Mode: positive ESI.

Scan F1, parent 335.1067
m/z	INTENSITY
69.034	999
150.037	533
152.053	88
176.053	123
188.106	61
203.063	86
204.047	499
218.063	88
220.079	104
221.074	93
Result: Ion formula C16H19N2O4S+; adduct and structure open. Estimated probability 0.94. RT = 2503 s.
Fragment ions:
69.034: C4H5O+
150.037: C8H8NS+
152.053: C8H10NS+
176.053: C10H10NS+
188.106: C12H14NO+
203.063: C11H11N2S+
204.047: C11H10NOS+
218.063: C12H12NOS+
220.079: C12H14NOS+
221.074: C11H13N2OS+

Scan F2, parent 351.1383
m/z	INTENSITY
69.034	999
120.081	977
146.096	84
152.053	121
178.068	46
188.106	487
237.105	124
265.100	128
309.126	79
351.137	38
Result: Likely formula C17H22N2O4S ([M+H]+, ion C17H23N2O4S+). Likely class: Carboxylic acids and derivatives. Estimated probability 0.92. RT = 2501 s.
Fragment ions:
69.034: C4H5O+
120.081: C8H10N+
146.096: C10H12N+
152.053: C8H10NS+
178.068: C10H12NS+
188.106: C12H14NO+
237.105: C12H17N2OS+
265.100: C13H17N2O2S+ (loss of C4H6O2)
309.126: C15H21N2O3S+ (loss of C2H2O)
351.137: C17H23N2O4S+ (precursor)

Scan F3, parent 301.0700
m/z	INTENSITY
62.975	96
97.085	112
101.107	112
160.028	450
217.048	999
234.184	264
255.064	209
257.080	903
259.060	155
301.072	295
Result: Ion formula C16H13O6+; adduct and structure open. Estimated probability 0.93. RT = 2502 s.
Fragment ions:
217.048: C12H9O4+ (loss of C4H4O2)
255.064: C15H11O4+ (loss of CH2O2)
257.080: C15H13O4+ (loss of CO2)
259.060: C14H11O5+ (loss of C2H2O)
301.072: C16H13O6+ (precursor)

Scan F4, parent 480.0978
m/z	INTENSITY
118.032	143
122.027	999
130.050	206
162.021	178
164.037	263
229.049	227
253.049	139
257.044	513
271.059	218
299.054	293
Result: Likely formula C21H21NO10S ([M+H]+, ion C21H22NO10S+). Likely class: Carboxylic acids and derivatives. Estimated probability 0.95. RT = 2502 s.
Fragment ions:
118.032: C4H8NOS+
122.027: C3H8NO2S+
130.050: C5H8NO3+
162.021: C5H8NO3S+
164.037: C5H10NO3S+
229.049: C13H9O4+
253.049: C15H9O4+
257.044: C14H9O5+
271.059: C15H11O5+
299.054: C16H11O6+

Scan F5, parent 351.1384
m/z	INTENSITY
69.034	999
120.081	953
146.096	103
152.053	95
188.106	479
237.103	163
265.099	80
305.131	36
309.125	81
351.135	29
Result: Likely formula C17H22N2O4S ([M+H]+, ion C17H23N2O4S+). Likely class: Carboxylic acids and derivatives. Estimated probability 0.92. RT = 2500 s.
Fragment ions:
69.034: C4H5O+
120.081: C8H10N+
146.096: C10H12N+
152.053: C8H10NS+
188.106: C12H14NO+
265.099: C13H17N2O2S+ (loss of C4H6O2)
309.125: C15H21N2O3S+ (loss of C2H2O)
351.135: C17H23N2O4S+ (precursor)

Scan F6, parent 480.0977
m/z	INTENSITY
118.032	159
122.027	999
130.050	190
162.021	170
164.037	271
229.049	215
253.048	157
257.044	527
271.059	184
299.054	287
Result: Likely formula C21H21NO10S ([M+H]+, ion C21H22NO10S+). Likely class: Carboxylic acids and derivatives. Estimated probability 0.95. RT = 2501 s.
Fragment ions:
118.032: C4H8NOS+
122.027: C3H8NO2S+
130.050: C5H8NO3+
162.021: C5H8NO3S+
164.037: C5H10NO3S+
229.049: C13H9O4+
253.048: C15H9O4+
257.044: C14H9O5+
271.059: C15H11O5+

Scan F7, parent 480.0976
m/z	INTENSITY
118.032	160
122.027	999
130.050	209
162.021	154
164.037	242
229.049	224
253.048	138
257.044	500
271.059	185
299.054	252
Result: Likely formula C21H21NO10S ([M+H]+, ion C21H22NO10S+). Likely class: Carboxylic acids and derivatives. Estimated probability 0.96. RT = 2499 s.
Fragment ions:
118.032: C4H8NOS+
122.027: C3H8NO2S+
130.050: C5H8NO3+
162.021: C5H8NO3S+
164.037: C5H10NO3S+
229.049: C13H9O4+
253.048: C15H9O4+
257.044: C14H9O5+
271.059: C15H11O5+
299.054: C16H11O6+

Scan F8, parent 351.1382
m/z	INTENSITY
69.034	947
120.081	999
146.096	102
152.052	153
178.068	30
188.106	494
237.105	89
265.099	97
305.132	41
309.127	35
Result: Likely formula C17H22N2O4S ([M+H]+, ion C17H23N2O4S+). Likely class: Carboxylic acids and derivatives. Estimated probability 0.92. RT = 2503 s.
Fragment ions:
69.034: C4H5O+
120.081: C8H10N+
146.096: C10H12N+
152.052: C8H10NS+
188.106: C12H14NO+
237.105: C12H17N2OS+
265.099: C13H17N2O2S+ (loss of C4H6O2)
305.132: C16H21N2O2S+ (loss of CH2O2)

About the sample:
Organism or sample type: Streptomyces coelicolor
Mass spectrometer: Diones UltiMate 3000
Preparation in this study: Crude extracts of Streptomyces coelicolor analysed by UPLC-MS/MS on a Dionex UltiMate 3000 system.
Project: Streptomyces data August 2019
Tags: Streptomyces
